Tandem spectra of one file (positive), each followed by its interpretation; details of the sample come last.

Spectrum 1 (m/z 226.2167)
++ [15-50%] | 57.0707 [C4H9+]	83.0863 [C6H11+]	95.0862 [C7H11+]	97.1018 [C7H13+]	111.1173 [C8H15+]	135.1171	209.1904 [C14H25O+]
+++ [50-100%] | 69.0707 [C5H9+]	191.1797 [C14H23+]	226.2168 [C14H28NO+ precursor]
Ion formula C14H28NO+; adduct and structure open. Class: Fatty Acyls. CE 30.

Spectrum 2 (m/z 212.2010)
++ [15-50%] | 55.0549 [C4H7+]	81.0705 [C6H9+]	83.0861 [C6H11+]	95.0860 [C7H11+]	121.1014	195.1744 [C13H23O+]
+++ [50-100%] | 69.0705 [C5H9+]	97.1016 [C7H13+]	177.1638 [C13H21+]	212.2009 [C13H26NO+ precursor]
Ion formula C13H26NO+; adduct and structure open. CE 30.

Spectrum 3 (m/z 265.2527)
++ [15-50%] | 55.0550 [C4H7+]	81.0705 [C6H9+]	95.0860 [C7H11+]	97.1017 [C7H13+]	109.1015 [C8H13+]	135.1169 [C10H15+]	247.2419
+++ [50-100%] | 69.0705 [C5H9+]	83.0861 [C6H11+]	265.2525 [C18H33O+ precursor]
Ion formula C18H33O+; adduct and structure open. Class: Fatty Acyls. CE 30.

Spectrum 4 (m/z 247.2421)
+ [0-15%] | 163.1481 [C12H19+]
++ [15-50%] | 81.0705 [C6H9+]	93.0704 [C7H9+]	95.0860 [C7H11+]	107.0859 [C8H11+]	109.1015 [C8H13+]	121.1014 [C9H13+]	135.1169 [C10H15+]	149.1325 [C11H17+]
+++ [50-100%] | 247.2419 [C18H31+ precursor]
Ion formula C18H31+; adduct and structure open. CE 30.

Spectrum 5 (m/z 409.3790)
+ [0-15%] | 56.0502 [C3H6N+]	67.0549	69.0705 [C5H9+]	95.0860	109.1017 [C8H13+]	119.0858	137.0962
++ [15-50%] | 409.3791 [C25H49N2O2+ precursor]
+++ [50-100%] | 154.1228 [C9H16NO+]	171.1493 [C9H19N2O+]
C25H49N2O2+; most likely C25H48N2O2 as [M+H]+. No structure assigned. CE 30.

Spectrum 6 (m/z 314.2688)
+ [0-15%] | 57.0706 [C4H9+]	71.0862	95.0860	254.2110	272.2217	314.2689 [C18H36NO3+ precursor]
++ [15-50%] | 132.1020 [C6H14NO2+]
+++ [50-100%] | 90.0555 [C3H8NO2+]
C18H36NO3+; most likely C18H35NO3 as [M+H]+. No structure assigned. Class: Carboxylic acids and derivatives. CE 30.

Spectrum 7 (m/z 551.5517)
+ [0-15%] | 57.0707 [C4H9+]	69.0706 [C5H9+]	83.0862 [C6H11+]	88.0763 [C4H10NO+]	95.0862	97.1018 [C7H13+]	247.2418	265.2527 [C18H33O+]
++ [15-50%] | 282.2791
+++ [50-100%] | 270.2792 [C17H36NO+]
Ion formula C35H71N2O2+; adduct and structure open. CE 30.

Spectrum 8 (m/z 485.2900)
+ [0-15%] | 105.0703 [C8H9+]	147.0804 [C10H11O+]
++ [15-50%] | 91.0548 [C7H7+]
+++ [50-100%] | 133.1013 [C10H13+]
Level 3: C29H40O6 | [M+H]+ | CCCc1ccc(C2OC(C(O)CO)C3OC(c4ccc(CCC)cc4)OC(CCC)C3O2)cc1 or isomer. Class: Benzenoids > Benzene and substituted derivatives. CE 30.

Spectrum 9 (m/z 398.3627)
+ [0-15%] | 160.1332	380.3521	398.3630 [C24H48NO3+ precursor]
+++ [50-100%] | 142.1227 [C8H16NO+]
C24H48NO3+; most likely C24H47NO3 as [M+H]+. No structure assigned. Class: Fatty Acyls. CE 30.

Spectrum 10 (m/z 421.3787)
+ [0-15%] | 55.0550	56.0502 [C3H6N+]	81.0705	97.1017 [C7H13+]	122.0967	123.0806 [C8H11O+]
++ [15-50%] | 95.0861 [C7H11+]	421.3789 [C26H49N2O2+ precursor]
+++ [50-100%] | 140.1071 [C8H14NO+]	157.1337 [C8H17N2O+]
Tentative composition C26H49N2O2+. CE 30.

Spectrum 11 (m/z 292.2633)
+ [0-15%] | 67.0548 [C5H7+]	81.0704 [C6H9+]	93.0703 [C7H9+]	95.0860 [C7H11+]	109.1014 [C8H13+]	121.1013 [C9H13+]	123.1169 [C9H15+]	151.1481 [C11H19+]	275.2365
+++ [50-100%] | 292.2631 [C19H34NO+ precursor]
Ion formula C19H34NO+; adduct and structure open. CE 30.

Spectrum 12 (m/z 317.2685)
+ [0-15%] | 57.0341 [C3H5O+]	57.0706 [C4H9+]	71.0862 [C5H11+]	85.1018 [C6H13+]	95.0861 [C7H11+]	109.1016 [C8H13+]	183.1743 [C12H23O+]
++ [15-50%] | 117.0912 [C6H13O2+]
+++ [50-100%] | 59.0499 [C3H7O+]	241.2160
C18H37O4+; most likely C18H36O4 as [M+H]+. No structure assigned. Class: Fatty Acyls. CE 30.
Possible structures for C18H36O4 [M+H]+ (probability): 2-(2-hydroxypropoxy)propyl dodecanoate, CCCCCCCCCCCC(=O)OCC(C)OCC(C)O, p=26% | 1-(2-hydroxypropoxy)propan-2-yl dodecanoate, CCCCCCCCCCCC(=O)OC(C)COCC(C)O, p=4% | other, p=70%
